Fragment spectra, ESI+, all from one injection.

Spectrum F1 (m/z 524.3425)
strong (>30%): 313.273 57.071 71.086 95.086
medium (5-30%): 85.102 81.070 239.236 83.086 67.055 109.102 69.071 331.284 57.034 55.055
Ion C25H50NO10+, likely [M+NH4]+ of C25H46O10; structure open. Likely class: Fatty Acyls. Estimated probability 0.99. Collision energy 27.5.
Candidates for C25H46O10 [M+NH4]+, with the chance of each: 16% CCCCCCCCCCCCCCCC(=O)OCC(O)COC1OC(C(=O)O)C(O)C(O)C1O (in silico); 5% CCCCCCCCCCCCCCCC(=O)OCC(CO)OC1OC(C(=O)O)C(O)C(O)C1O (in silico); 79% not listed
Peak assignments: m/z 55.055 C4H7+; m/z 57.034 C3H5O+; m/z 57.071 C4H9+; m/z 67.055 C5H7+; m/z 69.071 C5H9+; m/z 71.086 C5H11+; m/z 81.070 C6H9+; m/z 83.086 C6H11+; m/z 85.102 C6H13+; m/z 95.086 C7H11+; m/z 109.102 C8H13+; m/z 239.236 C16H31O+; m/z 313.273 C19H37O3+; m/z 331.284 C19H39O4+

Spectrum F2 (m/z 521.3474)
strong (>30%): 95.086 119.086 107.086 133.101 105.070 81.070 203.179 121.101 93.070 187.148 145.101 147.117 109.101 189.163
Ion C30H49O7+, likely [M+H]+ of C30H48O7; structure open. Likely class: Prenol lipids. Estimated probability 0.94. Collision energy 27.5.
Peak assignments: m/z 81.070 C6H9+; m/z 93.070 C7H9+; m/z 95.086 C7H11+; m/z 105.070 C8H9+; m/z 107.086 C8H11+; m/z 109.101 C8H13+; m/z 119.086 C9H11+; m/z 121.101 C9H13+; m/z 133.101 C10H13+; m/z 145.101 C11H13+; m/z 147.117 C11H15+; m/z 187.148 C14H19+; m/z 189.163 C14H21+; m/z 203.179 C15H23+

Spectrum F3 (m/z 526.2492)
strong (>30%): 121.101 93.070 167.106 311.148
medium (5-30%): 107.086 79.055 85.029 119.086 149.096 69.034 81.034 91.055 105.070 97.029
Ion C22H40NO13+, likely [M+NH4]+ of C22H36O13; structure open. Estimated probability 0.98. Collision energy 27.5.
Peak assignments: m/z 69.034 C4H5O+; m/z 79.055 C6H7+; m/z 81.034 C5H5O+; m/z 85.029 C4H5O2+; m/z 91.055 C7H7+; m/z 93.070 C7H9+; m/z 97.029 C5H5O2+; m/z 105.070 C8H9+; m/z 107.086 C8H11+; m/z 119.086 C9H11+; m/z 121.101 C9H13+; m/z 149.096 C10H13O+; m/z 167.106 C10H15O2+

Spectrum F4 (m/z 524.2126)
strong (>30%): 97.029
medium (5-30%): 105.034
Ion C25H34NO11+, likely [M+NH4]+ of C25H30O11; structure open. Likely class: Organooxygen compounds. Estimated probability 0.99. Collision energy 27.5.
Candidates for C25H30O11 [M+NH4]+, with the chance of each: 15% O=C(OCC1(O)COC(OC2C(OCc3ccccc3)OC(CO)C(O)C2O)C1O)c1ccccc1; 8% O=C(OCC1(O)COC(OC2C(O)C(CO)OC(OCc3ccccc3)C2O)C1O)c1ccccc1; 77% not listed
Peak assignments: m/z 97.029 C5H5O2+; m/z 105.034 C7H5O+

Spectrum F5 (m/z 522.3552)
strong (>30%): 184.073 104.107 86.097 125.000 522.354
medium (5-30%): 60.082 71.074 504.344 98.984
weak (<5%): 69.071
lysophosphatidylcholine; LPC 18:1; C26H52NO7P; [M+H]+. Collision energy 27.5.
Peak assignments: m/z 60.082 C3H10N+; m/z 69.071 C5H9+; m/z 86.097 C5H12N+; m/z 98.984 H4O4P+; m/z 104.107 C5H14NO+; m/z 125.000 C2H6O4P+; m/z 184.073 C5H15NO4P+; m/z 504.344 C26H51NO6P+; m/z 522.354 C26H53NO7P+ (precursor)

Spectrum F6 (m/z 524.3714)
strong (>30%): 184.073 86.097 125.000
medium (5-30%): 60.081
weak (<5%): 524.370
[M+H]+ of LPC 18:0, C26H54NO7P (rule-based lipid annotation). Collision energy 27.5.
Peak assignments: m/z 60.081 C3H10N+; m/z 86.097 C5H12N+; m/z 125.000 C2H6O4P+; m/z 184.073 C5H15NO4P+; m/z 524.370 C26H55NO7P+ (precursor)

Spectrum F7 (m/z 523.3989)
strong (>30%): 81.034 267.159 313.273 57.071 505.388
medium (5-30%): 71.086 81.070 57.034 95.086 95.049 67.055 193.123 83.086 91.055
Ion C31H55O6+, likely [M+H]+ of C31H54O6; structure open. Estimated probability 0.82. Collision energy 27.5.
Peak assignments: m/z 57.034 C3H5O+; m/z 57.071 C4H9+; m/z 67.055 C5H7+; m/z 71.086 C5H11+; m/z 81.034 C5H5O+; m/z 81.070 C6H9+; m/z 83.086 C6H11+; m/z 91.055 C7H7+; m/z 95.049 C6H7O+; m/z 95.086 C7H11+; m/z 193.123 C12H17O2+; m/z 267.159 C15H23O4+; m/z 313.273 C19H37O3+; m/z 505.388 C31H53O5+

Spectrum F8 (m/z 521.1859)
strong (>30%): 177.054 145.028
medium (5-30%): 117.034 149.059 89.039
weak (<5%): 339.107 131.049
Ion C22H33O14+, likely [M+H]+ of C22H32O14; structure open. Likely class: Fatty Acyls. Estimated probability 0.98. Collision energy 27.5.
Candidates for C22H32O14 [M+H]+, with the chance of each: 18% COc1cc(C=CC(=O)OCC2OC(OCC(O)C(O)C(O)C(O)CO)C(O)C(O)C2O)ccc1O (in silico); 82% not listed
Peak assignments: m/z 89.039 C7H5+; m/z 117.034 C8H5O+; m/z 131.049 C9H7O+; m/z 145.028 C9H5O2+; m/z 149.059 C9H9O2+; m/z 177.054 C10H9O3+; m/z 339.107 C16H19O8+

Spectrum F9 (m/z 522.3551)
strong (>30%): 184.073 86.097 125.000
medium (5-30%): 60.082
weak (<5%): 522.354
[M+H]+ of LPC 18:1, C26H52NO7P (rule-based lipid annotation). Collision energy 27.5.
Peak assignments: m/z 60.082 C3H10N+; m/z 86.097 C5H12N+; m/z 125.000 C2H6O4P+; m/z 184.073 C5H15NO4P+; m/z 522.354 C26H53NO7P+ (precursor)

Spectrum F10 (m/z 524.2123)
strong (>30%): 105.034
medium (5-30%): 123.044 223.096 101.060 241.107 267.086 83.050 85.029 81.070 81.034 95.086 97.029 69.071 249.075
Ion C25H34NO11+, likely [M+NH4]+ of C25H30O11; structure open. Estimated probability 0.99. Collision energy 27.5.
Peak assignments: m/z 69.071 C5H9+; m/z 81.034 C5H5O+; m/z 81.070 C6H9+; m/z 83.050 C5H7O+; m/z 85.029 C4H5O2+; m/z 95.086 C7H11+; m/z 97.029 C5H5O2+; m/z 101.060 C5H9O2+; m/z 105.034 C7H5O+; m/z 123.044 C7H7O2+; m/z 223.096 C12H15O4+; m/z 241.107 C12H17O5+; m/z 267.086 C13H15O6+

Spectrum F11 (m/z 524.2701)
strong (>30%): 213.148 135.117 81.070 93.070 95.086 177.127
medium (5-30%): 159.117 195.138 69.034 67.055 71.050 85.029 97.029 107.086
Ion C23H42NO12+, likely [M+NH4]+ of C23H38O12; structure open. Estimated probability 0.97. Collision energy 27.5.
Peak assignments: m/z 67.055 C5H7+; m/z 69.034 C4H5O+; m/z 71.050 C4H7O+; m/z 81.070 C6H9+; m/z 85.029 C4H5O2+; m/z 93.070 C7H9+; m/z 95.086 C7H11+; m/z 97.029 C5H5O2+; m/z 107.086 C8H11+; m/z 135.117 C10H15+; m/z 159.117 C12H15+; m/z 177.127 C12H17O+; m/z 195.138 C12H19O2+; m/z 213.148 C12H21O3+

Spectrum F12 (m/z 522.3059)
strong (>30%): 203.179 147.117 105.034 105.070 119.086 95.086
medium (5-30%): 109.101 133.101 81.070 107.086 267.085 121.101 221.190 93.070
Ion C28H44NO8+, likely [M+NH4]+ of C28H40O8; structure open. Likely class: Prenol lipids. Estimated probability 0.99. Collision energy 27.5.
Peak assignments: m/z 81.070 C6H9+; m/z 93.070 C7H9+; m/z 95.086 C7H11+; m/z 105.034 C7H5O+; m/z 105.070 C8H9+; m/z 107.086 C8H11+; m/z 109.101 C8H13+; m/z 119.086 C9H11+; m/z 121.101 C9H13+; m/z 133.101 C10H13+; m/z 147.117 C11H15+; m/z 203.179 C15H23+; m/z 221.190 C15H25O+

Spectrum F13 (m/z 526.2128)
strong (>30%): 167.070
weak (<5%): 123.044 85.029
Ion C21H36NO14+, likely [M+NH4]+ of C21H32O14; structure open. Estimated probability 0.99. Collision energy 27.5.
Peak assignments: m/z 85.029 C4H5O2+; m/z 123.044 C7H7O2+; m/z 167.070 C9H11O3+

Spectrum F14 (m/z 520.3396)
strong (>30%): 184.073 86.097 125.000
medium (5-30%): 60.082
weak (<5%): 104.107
Level 3: LPC 18:2 | C26H50NO7P | [M+H]+. Collision energy 27.5.
Peak assignments: m/z 60.082 C3H10N+; m/z 86.097 C5H12N+; m/z 104.107 C5H14NO+; m/z 125.000 C2H6O4P+; m/z 184.073 C5H15NO4P+

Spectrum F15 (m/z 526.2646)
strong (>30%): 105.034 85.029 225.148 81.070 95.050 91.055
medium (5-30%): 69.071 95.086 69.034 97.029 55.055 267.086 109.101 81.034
Ion C26H40NO10+, likely [M+NH4]+ of C26H36O10; structure open. Estimated probability 0.99. Collision energy 27.5.
Peak assignments: m/z 55.055 C4H7+; m/z 69.034 C4H5O+; m/z 69.071 C5H9+; m/z 81.034 C5H5O+; m/z 81.070 C6H9+; m/z 85.029 C4H5O2+; m/z 91.055 C7H7+; m/z 95.050 C6H7O+; m/z 95.086 C7H11+; m/z 97.029 C5H5O2+; m/z 105.034 C7H5O+; m/z 109.101 C8H13+; m/z 225.148 C13H21O3+; m/z 267.086 C13H15O6+

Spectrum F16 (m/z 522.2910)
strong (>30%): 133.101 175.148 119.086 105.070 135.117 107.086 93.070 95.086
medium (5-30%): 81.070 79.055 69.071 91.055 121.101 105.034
Ion C24H44NO11+, likely [M+NH4]+ of C24H40O11; structure open. Estimated probability 0.98. Collision energy 27.5.
Peak assignments: m/z 69.071 C5H9+; m/z 79.055 C6H7+; m/z 81.070 C6H9+; m/z 91.055 C7H7+; m/z 93.070 C7H9+; m/z 95.086 C7H11+; m/z 105.034 C7H5O+; m/z 105.070 C8H9+; m/z 107.086 C8H11+; m/z 119.086 C9H11+; m/z 121.101 C9H13+; m/z 133.101 C10H13+; m/z 135.117 C10H15+; m/z 175.148 C13H19+

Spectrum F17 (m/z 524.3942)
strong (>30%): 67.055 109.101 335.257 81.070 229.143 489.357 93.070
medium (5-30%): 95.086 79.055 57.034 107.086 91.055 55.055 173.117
Composition C30H54NO6+; not identified further. Likely class: Glycerolipids. Estimated probability 0.99. Collision energy 27.5.
Peak assignments: m/z 55.055 C4H7+; m/z 57.034 C3H5O+; m/z 67.055 C5H7+; m/z 79.055 C6H7+; m/z 81.070 C6H9+; m/z 91.055 C7H7+; m/z 93.070 C7H9+; m/z 95.086 C7H11+; m/z 107.086 C8H11+; m/z 109.101 C8H13+; m/z 173.117 C9H17O3+; m/z 229.143 C12H21O4+; m/z 335.257 C21H35O3+; m/z 489.357 C30H49O5+

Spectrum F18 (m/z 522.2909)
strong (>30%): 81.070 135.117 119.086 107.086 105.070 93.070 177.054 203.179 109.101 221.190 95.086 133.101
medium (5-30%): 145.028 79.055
Composition C24H44NO11+; not identified further. Estimated probability 0.95. Collision energy 27.5.
Peak assignments: m/z 79.055 C6H7+; m/z 81.070 C6H9+; m/z 93.070 C7H9+; m/z 95.086 C7H11+; m/z 105.070 C8H9+; m/z 107.086 C8H11+; m/z 109.101 C8H13+; m/z 119.086 C9H11+; m/z 133.101 C10H13+; m/z 135.117 C10H15+; m/z 145.028 C9H5O2+; m/z 177.054 C10H9O3+; m/z 203.179 C15H23+; m/z 221.190 C15H25O+

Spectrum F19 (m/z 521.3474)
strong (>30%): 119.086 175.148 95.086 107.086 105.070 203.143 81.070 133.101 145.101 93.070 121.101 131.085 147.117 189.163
Ion C30H49O7+, likely [M+H]+ of C30H48O7; structure open. Likely class: Prenol lipids. Estimated probability 0.94. Collision energy 27.5.
Peak assignments: m/z 81.070 C6H9+; m/z 93.070 C7H9+; m/z 95.086 C7H11+; m/z 105.070 C8H9+; m/z 107.086 C8H11+; m/z 119.086 C9H11+; m/z 121.101 C9H13+; m/z 131.085 C10H11+; m/z 133.101 C10H13+; m/z 145.101 C11H13+; m/z 147.117 C11H15+; m/z 175.148 C13H19+; m/z 189.163 C14H21+; m/z 203.143 C14H19O+

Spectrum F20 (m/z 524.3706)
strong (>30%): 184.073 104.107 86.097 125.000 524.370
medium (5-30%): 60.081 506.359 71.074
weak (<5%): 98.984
lysophosphatidylcholine; LPC 18:0; C26H54NO7P; [M+H]+. Collision energy 27.5.
Peak assignments: m/z 60.081 C3H10N+; m/z 86.097 C5H12N+; m/z 98.984 H4O4P+; m/z 104.107 C5H14NO+; m/z 125.000 C2H6O4P+; m/z 184.073 C5H15NO4P+; m/z 506.359 C26H53NO6P+; m/z 524.370 C26H55NO7P+ (precursor)

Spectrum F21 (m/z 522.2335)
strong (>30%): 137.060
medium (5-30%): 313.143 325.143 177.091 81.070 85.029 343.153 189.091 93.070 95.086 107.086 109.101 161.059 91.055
Ion C26H36NO10+, likely [M+NH4]+ of C26H32O10; structure open. Estimated probability 0.98. Collision energy 27.5.
Peak assignments: m/z 81.070 C6H9+; m/z 85.029 C4H5O2+; m/z 91.055 C7H7+; m/z 93.070 C7H9+; m/z 95.086 C7H11+; m/z 107.086 C8H11+; m/z 109.101 C8H13+; m/z 137.060 C8H9O2+; m/z 161.059 C10H9O2+; m/z 177.091 C11H13O2+; m/z 189.091 C12H13O2+; m/z 313.143 C19H21O4+; m/z 325.143 C20H21O4+

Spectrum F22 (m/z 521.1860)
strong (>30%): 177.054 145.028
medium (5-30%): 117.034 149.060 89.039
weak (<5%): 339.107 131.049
Ion C22H33O14+, likely [M+H]+ of C22H32O14; structure open. Likely class: Fatty Acyls. Estimated probability 0.98. Collision energy 27.5.
Candidates for C22H32O14 [M+H]+, with the chance of each: 18% COc1cc(C=CC(=O)OCC2OC(OCC(O)C(O)C(O)C(O)CO)C(O)C(O)C2O)ccc1O (in silico); 82% not listed
Peak assignments: m/z 89.039 C7H5+; m/z 117.034 C8H5O+; m/z 131.049 C9H7O+; m/z 145.028 C9H5O2+; m/z 149.060 C9H9O2+; m/z 177.054 C10H9O3+

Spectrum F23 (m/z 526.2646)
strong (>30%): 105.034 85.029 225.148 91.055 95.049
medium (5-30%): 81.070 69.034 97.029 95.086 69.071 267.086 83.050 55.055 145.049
Ion C26H40NO10+, likely [M+NH4]+ of C26H36O10; structure open. Estimated probability 0.99. Collision energy 27.5.
Peak assignments: m/z 55.055 C4H7+; m/z 69.034 C4H5O+; m/z 69.071 C5H9+; m/z 81.070 C6H9+; m/z 83.050 C5H7O+; m/z 85.029 C4H5O2+; m/z 91.055 C7H7+; m/z 95.049 C6H7O+; m/z 95.086 C7H11+; m/z 97.029 C5H5O2+; m/z 105.034 C7H5O+; m/z 145.049 C6H9O4+; m/z 225.148 C13H21O3+; m/z 267.086 C13H15O6+

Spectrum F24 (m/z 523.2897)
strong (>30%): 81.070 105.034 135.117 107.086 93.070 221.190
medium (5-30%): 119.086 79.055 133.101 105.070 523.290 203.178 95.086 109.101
Tentative composition C28H43O9+. Estimated probability 0.89. Collision energy 27.5.
Peak assignments: m/z 79.055 C6H7+; m/z 81.070 C6H9+; m/z 93.070 C7H9+; m/z 95.086 C7H11+; m/z 105.034 C7H5O+; m/z 105.070 C8H9+; m/z 107.086 C8H11+; m/z 109.101 C8H13+; m/z 119.086 C9H11+; m/z 133.101 C10H13+; m/z 135.117 C10H15+; m/z 221.190 C15H25O+; m/z 523.290 C28H43O9+ (precursor)

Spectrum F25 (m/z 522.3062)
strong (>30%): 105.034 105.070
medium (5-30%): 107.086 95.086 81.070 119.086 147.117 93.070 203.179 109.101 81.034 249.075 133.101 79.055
Ion C28H44NO8+, likely [M+NH4]+ of C28H40O8; structure open. Likely class: Prenol lipids. Estimated probability 0.99. Collision energy 27.5.
Peak assignments: m/z 79.055 C6H7+; m/z 81.034 C5H5O+; m/z 81.070 C6H9+; m/z 93.070 C7H9+; m/z 95.086 C7H11+; m/z 105.034 C7H5O+; m/z 105.070 C8H9+; m/z 107.086 C8H11+; m/z 109.101 C8H13+; m/z 119.086 C9H11+; m/z 133.101 C10H13+; m/z 147.117 C11H15+; m/z 203.179 C15H23+; m/z 249.075 C13H13O5+

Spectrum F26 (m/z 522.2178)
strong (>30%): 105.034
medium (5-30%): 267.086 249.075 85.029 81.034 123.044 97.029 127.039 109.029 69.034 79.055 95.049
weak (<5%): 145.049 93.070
Tentative composition C22H36NO13+. Estimated probability 0.86. Collision energy 27.5.
Peak assignments: m/z 69.034 C4H5O+; m/z 79.055 C6H7+; m/z 81.034 C5H5O+; m/z 85.029 C4H5O2+; m/z 93.070 C7H9+; m/z 95.049 C6H7O+; m/z 97.029 C5H5O2+; m/z 105.034 C7H5O+; m/z 109.029 C6H5O2+; m/z 123.044 C7H7O2+; m/z 127.039 C6H7O3+; m/z 145.049 C6H9O4+; m/z 249.075 C13H13O5+; m/z 267.086 C13H15O6+

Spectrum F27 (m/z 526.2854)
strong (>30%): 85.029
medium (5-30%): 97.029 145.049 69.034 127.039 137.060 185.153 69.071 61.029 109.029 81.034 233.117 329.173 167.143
Ion C23H44NO12+, likely [M+NH4]+ of C23H40O12; structure open. Estimated probability 0.95. Collision energy 27.5.
Peak assignments: m/z 61.029 C2H5O2+; m/z 69.034 C4H5O+; m/z 69.071 C5H9+; m/z 81.034 C5H5O+; m/z 85.029 C4H5O2+; m/z 97.029 C5H5O2+; m/z 109.029 C6H5O2+; m/z 127.039 C6H7O3+; m/z 137.060 C8H9O2+; m/z 145.049 C6H9O4+; m/z 167.143 C11H19O+; m/z 185.153 C11H21O2+; m/z 233.117 C14H17O3+

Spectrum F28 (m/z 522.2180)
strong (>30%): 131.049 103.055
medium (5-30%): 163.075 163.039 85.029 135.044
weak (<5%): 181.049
Ion C22H36NO13+, likely [M+NH4]+ of C22H32O13; structure open. Estimated probability 0.97. Collision energy 27.5.
Peak assignments: m/z 85.029 C4H5O2+; m/z 103.055 C8H7+; m/z 131.049 C9H7O+; m/z 135.044 C8H7O2+; m/z 163.039 C9H7O3+; m/z 163.075 C10H11O2+; m/z 181.049 C9H9O4+

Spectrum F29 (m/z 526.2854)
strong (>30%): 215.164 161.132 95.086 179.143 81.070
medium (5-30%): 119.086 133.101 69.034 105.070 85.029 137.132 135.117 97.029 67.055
Composition C23H44NO12+; not identified further. Likely class: Fatty Acyls. Estimated probability 1.00. Collision energy 27.5.
Peak assignments: m/z 67.055 C5H7+; m/z 69.034 C4H5O+; m/z 81.070 C6H9+; m/z 85.029 C4H5O2+; m/z 95.086 C7H11+; m/z 97.029 C5H5O2+; m/z 105.070 C8H9+; m/z 119.086 C9H11+; m/z 133.101 C10H13+; m/z 135.117 C10H15+; m/z 137.132 C10H17+; m/z 161.132 C12H17+; m/z 179.143 C12H19O+; m/z 215.164 C12H23O3+

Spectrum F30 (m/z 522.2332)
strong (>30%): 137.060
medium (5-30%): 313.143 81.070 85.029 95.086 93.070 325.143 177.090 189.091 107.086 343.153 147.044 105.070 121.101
Ion C26H36NO10+, likely [M+NH4]+ of C26H32O10; structure open. Estimated probability 0.98. Collision energy 27.5.
Peak assignments: m/z 81.070 C6H9+; m/z 85.029 C4H5O2+; m/z 93.070 C7H9+; m/z 95.086 C7H11+; m/z 105.070 C8H9+; m/z 107.086 C8H11+; m/z 121.101 C9H13+; m/z 137.060 C8H9O2+; m/z 147.044 C9H7O2+; m/z 177.090 C11H13O2+; m/z 189.091 C12H13O2+; m/z 313.143 C19H21O4+; m/z 325.143 C20H21O4+; m/z 343.153 C20H23O5+

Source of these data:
Species named by the depositors: Prunus persica
Mass spectrometer: Q Exactive
Title: Reference metabolome of Prunus persica, several tissues, redundant spectra removed
